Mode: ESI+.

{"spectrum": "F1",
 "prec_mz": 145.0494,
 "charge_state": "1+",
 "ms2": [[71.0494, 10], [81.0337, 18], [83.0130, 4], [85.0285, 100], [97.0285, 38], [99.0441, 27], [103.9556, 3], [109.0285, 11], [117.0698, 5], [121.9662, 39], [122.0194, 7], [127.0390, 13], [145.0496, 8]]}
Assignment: Ion formula C6H9O4+; adduct and structure open. May be an in-source fragment. (p = 1.00). tR 504 s.
Peaks: m/z 71.0494 C4H7O+; m/z 81.0337 C5H5O+; m/z 83.0130 C4H3O2+; m/z 85.0285 C4H5O2+; m/z 97.0285 C5H5O2+; m/z 99.0441 C5H7O2+; m/z 109.0285 C6H5O2+; m/z 127.0390 C6H7O3+; m/z 145.0496 C6H9O4+ (precursor)

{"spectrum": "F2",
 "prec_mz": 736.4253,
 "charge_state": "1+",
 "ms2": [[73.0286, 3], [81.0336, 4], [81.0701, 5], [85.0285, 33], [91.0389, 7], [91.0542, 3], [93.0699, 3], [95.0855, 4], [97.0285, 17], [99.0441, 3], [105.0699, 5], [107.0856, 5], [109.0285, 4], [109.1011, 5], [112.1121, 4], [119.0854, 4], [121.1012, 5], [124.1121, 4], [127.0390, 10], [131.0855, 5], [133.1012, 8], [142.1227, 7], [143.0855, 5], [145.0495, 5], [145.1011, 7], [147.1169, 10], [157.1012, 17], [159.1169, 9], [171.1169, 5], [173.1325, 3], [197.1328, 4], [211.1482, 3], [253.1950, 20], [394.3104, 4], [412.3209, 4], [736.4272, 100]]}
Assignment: Ion formula C39H62NO12+; adduct and structure open. (p = 0.94). tR 505 s.
Peaks: m/z 73.0286 C3H5O2+; m/z 81.0336 C5H5O+; m/z 81.0701 C6H9+; m/z 85.0285 C4H5O2+; m/z 91.0389 C3H7O3+; m/z 91.0542 C7H7+; m/z 93.0699 C7H9+; m/z 95.0855 C7H11+; m/z 97.0285 C5H5O2+; m/z 99.0441 C5H7O2+; m/z 105.0699 C8H9+; m/z 107.0856 C8H11+; m/z 109.0285 C6H5O2+; m/z 109.1011 C8H13+; m/z 112.1121 C7H14N+; m/z 119.0854 C9H11+; m/z 121.1012 C9H13+; m/z 124.1121 C8H14N+; m/z 127.0390 C6H7O3+; m/z 131.0855 C10H11+; m/z 133.1012 C10H13+; m/z 142.1227 C8H16NO+; m/z 143.0855 C11H11+; m/z 145.0495 C6H9O4+; m/z 145.1011 C11H13+; m/z 147.1169 C11H15+; m/z 157.1012 C12H13+; m/z 159.1169 C12H15+; m/z 171.1169 C13H15+; m/z 173.1325 C13H17+; m/z 197.1328 C15H17+; m/z 211.1482 C16H19+; m/z 253.1950 C19H25+; m/z 394.3104 C27H40NO+; m/z 412.3209 C27H42NO2+; m/z 736.4272 C39H62NO12+ (precursor)

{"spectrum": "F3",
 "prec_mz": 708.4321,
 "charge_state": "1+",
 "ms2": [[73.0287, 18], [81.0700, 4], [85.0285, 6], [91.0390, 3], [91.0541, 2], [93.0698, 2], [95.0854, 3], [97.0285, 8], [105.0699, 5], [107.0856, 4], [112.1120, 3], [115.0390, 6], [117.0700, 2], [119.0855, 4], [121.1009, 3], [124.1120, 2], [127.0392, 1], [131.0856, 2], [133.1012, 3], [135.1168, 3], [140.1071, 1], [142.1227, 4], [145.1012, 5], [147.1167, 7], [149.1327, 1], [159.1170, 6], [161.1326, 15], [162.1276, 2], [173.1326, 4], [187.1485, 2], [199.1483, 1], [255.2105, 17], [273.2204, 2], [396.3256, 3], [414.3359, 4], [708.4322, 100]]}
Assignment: Ion C38H62NO11+, likely [M+H]+ of C38H61NO11; structure open. (p = 0.98). tR 505 s.
Peaks: m/z 73.0287 C3H5O2+; m/z 81.0700 C6H9+; m/z 85.0285 C4H5O2+; m/z 91.0390 C3H7O3+; m/z 91.0541 C7H7+; m/z 93.0698 C7H9+; m/z 95.0854 C7H11+; m/z 97.0285 C5H5O2+; m/z 105.0699 C8H9+; m/z 107.0856 C8H11+; m/z 112.1120 C7H14N+; m/z 115.0390 C5H7O3+; m/z 117.0700 C9H9+; m/z 119.0855 C9H11+; m/z 121.1009 C9H13+; m/z 124.1120 C8H14N+; m/z 127.0392 C6H7O3+; m/z 131.0856 C10H11+; m/z 133.1012 C10H13+; m/z 135.1168 C10H15+; m/z 140.1071 C8H14NO+; m/z 142.1227 C8H16NO+; m/z 145.1012 C11H13+; m/z 147.1167 C11H15+; m/z 149.1327 C11H17+; m/z 159.1170 C12H15+; m/z 161.1326 C12H17+; m/z 162.1276 C11H16N+; m/z 173.1326 C13H17+; m/z 187.1485 C14H19+; m/z 199.1483 C15H19+; m/z 255.2105 C19H27+; m/z 273.2204 C19H29O+; m/z 396.3256 C27H42NO+; m/z 414.3359 C27H44NO2+; m/z 708.4322 C38H62NO11+ (precursor)

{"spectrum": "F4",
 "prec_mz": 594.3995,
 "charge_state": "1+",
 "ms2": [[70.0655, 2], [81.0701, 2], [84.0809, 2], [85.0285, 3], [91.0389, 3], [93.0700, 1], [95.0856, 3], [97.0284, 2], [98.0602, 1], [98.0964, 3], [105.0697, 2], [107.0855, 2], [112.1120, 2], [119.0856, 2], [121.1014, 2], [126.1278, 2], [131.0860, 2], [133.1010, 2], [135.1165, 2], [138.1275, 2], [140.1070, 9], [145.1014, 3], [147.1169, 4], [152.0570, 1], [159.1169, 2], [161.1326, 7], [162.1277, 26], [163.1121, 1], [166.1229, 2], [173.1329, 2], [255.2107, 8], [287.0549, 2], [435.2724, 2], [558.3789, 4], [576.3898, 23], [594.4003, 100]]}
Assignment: Ion formula C33H56NO8+; adduct and structure open. (p = 1.00). tR 506 s.
Peaks: m/z 70.0655 C4H8N+; m/z 81.0701 C6H9+; m/z 84.0809 C5H10N+; m/z 85.0285 C4H5O2+; m/z 91.0389 C3H7O3+; m/z 93.0700 C7H9+; m/z 95.0856 C7H11+; m/z 97.0284 C5H5O2+; m/z 98.0602 C5H8NO+; m/z 98.0964 C6H12N+; m/z 105.0697 C8H9+; m/z 107.0855 C8H11+; m/z 112.1120 C7H14N+; m/z 119.0856 C9H11+; m/z 121.1014 C9H13+; m/z 126.1278 C8H16N+; m/z 131.0860 C10H11+; m/z 133.1010 C10H13+; m/z 135.1165 C10H15+; m/z 138.1275 C9H16N+; m/z 140.1070 C8H14NO+; m/z 145.1014 C11H13+; m/z 147.1169 C11H15+; m/z 159.1169 C12H15+; m/z 161.1326 C12H17+; m/z 162.1277 C11H16N+; m/z 163.1121 C11H15O+; m/z 166.1229 C10H16NO+; m/z 173.1329 C13H17+; m/z 255.2107 C19H27+; m/z 287.0549 C15H11O6+; m/z 435.2724 C25H39O6+; m/z 558.3789 C33H52NO6+; m/z 576.3898 C33H54NO7+; m/z 594.4003 C33H56NO8+ (precursor)

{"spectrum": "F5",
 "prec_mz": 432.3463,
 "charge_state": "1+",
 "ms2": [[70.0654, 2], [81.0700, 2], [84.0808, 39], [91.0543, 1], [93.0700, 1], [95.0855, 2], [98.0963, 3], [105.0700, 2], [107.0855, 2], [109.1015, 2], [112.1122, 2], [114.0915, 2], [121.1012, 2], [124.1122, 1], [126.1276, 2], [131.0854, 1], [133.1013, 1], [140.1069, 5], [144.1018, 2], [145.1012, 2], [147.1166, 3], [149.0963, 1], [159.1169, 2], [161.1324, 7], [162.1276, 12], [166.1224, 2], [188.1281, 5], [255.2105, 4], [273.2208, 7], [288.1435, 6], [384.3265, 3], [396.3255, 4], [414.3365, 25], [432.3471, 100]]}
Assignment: Ion C27H46NO3+, likely [M+H]+ of C27H45NO3; structure open. (p = 0.98). tR 508 s.
Peaks: m/z 70.0654 C4H8N+; m/z 81.0700 C6H9+; m/z 84.0808 C5H10N+; m/z 95.0855 C7H11+; m/z 98.0963 C6H12N+; m/z 107.0855 C8H11+; m/z 112.1122 C7H14N+; m/z 114.0915 C6H12NO+; m/z 121.1012 C9H13+; m/z 126.1276 C8H16N+; m/z 140.1069 C8H14NO+; m/z 144.1018 C7H14NO2+; m/z 145.1012 C11H13+; m/z 147.1166 C11H15+; m/z 159.1169 C12H15+; m/z 161.1324 C12H17+; m/z 162.1276 C11H16N+; m/z 166.1224 C10H16NO+; m/z 188.1281 C9H18NO3+; m/z 255.2105 C19H27+; m/z 273.2208 C19H29O+; m/z 384.3265 C26H42NO+; m/z 396.3255 C27H42NO+; m/z 414.3365 C27H44NO2+; m/z 432.3471 C27H46NO3+ (precursor)
Ranked candidates for C27H45NO3 [M+H]+: CC1CNC2C(C)C3C(CC4C5CCC6CC(O)CCC6(C)C5CCC43C)OC2(O)C1 (0.10); CC1CCC2(NC1)OC1CC3C4CCC5CC(O)CCC5(C)C4CCC3(C)C1C2CO (in silico) (0.03); other (0.87)

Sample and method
Sample origin: Solanum lycopersicum
MS platform: Q Exactive
Study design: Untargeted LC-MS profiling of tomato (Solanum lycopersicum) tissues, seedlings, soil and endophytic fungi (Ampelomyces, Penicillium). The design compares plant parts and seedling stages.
Run details: method: Scherzo column, positive ESI, Q Exactive; time: 1 days post planting; material: Seedling; extract: methanol-water (1:1)
Project: Tomato Endophyte Positive Mode
MassIVE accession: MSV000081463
